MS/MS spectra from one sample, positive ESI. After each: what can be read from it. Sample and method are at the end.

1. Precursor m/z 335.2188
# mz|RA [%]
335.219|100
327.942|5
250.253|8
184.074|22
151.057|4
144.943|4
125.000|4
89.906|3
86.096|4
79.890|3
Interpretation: Not annotated. RT 11.7 min.

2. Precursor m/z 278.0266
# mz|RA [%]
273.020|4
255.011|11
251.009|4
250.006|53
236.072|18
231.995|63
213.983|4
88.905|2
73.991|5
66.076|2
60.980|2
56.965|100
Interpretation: Unknown. RT 11.7 min.

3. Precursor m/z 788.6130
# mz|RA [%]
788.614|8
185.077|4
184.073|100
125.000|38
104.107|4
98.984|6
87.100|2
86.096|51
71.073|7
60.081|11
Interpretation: phosphatidylcholine; PC 36:1; C44H86NO8P; [M+H]+. Only the total of carbons and double bonds is known. RT 11.6 min.

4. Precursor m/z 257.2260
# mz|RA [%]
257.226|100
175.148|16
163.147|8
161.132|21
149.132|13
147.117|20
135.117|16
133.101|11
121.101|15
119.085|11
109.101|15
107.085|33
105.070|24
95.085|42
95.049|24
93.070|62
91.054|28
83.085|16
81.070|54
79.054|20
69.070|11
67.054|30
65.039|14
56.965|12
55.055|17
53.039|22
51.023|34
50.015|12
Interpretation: The ion is C19H29+. Likely class: Steroids and steroid derivatives. Confidence 1.00. RT 11.6 min.
Ranked candidates: Androstane-3,17-diol, CC12CCC3C(CCC4CC(O)CCC43C)C1CCC2O as [M+H-2H2O]+ 20%; CC12C=CCC1C1CC=C3CCCCC3(C)C1CC2 as [M+H]+ 12%; Androstenol, CC12C=CCC1C1CCC3CC(O)CCC3(C)C1CC2 as [M+H-H2O]+ 9%; CC12CCCC=C1CCC1C2CCC2(C)C(O)CCC12 as [M+H-H2O]+ 6%; CC12CCCC1C1C(O)C=C3CCCCC3(C)C1CC2 as [M+H-H2O]+ 5%; something else 48%

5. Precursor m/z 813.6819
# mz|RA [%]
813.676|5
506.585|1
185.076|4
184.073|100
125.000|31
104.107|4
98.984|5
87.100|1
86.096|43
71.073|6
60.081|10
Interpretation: Level 3: SM 42:2;O2 | C47H93N2O6P | [M+H]+. Sum composition; the individual chains are not resolved. RT 11.7 min.

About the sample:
Sample origin: Homo sapiens
Mass spectrometer: Q Exactive
Clinical group: first episode psychosis
Material: plasma
Dataset: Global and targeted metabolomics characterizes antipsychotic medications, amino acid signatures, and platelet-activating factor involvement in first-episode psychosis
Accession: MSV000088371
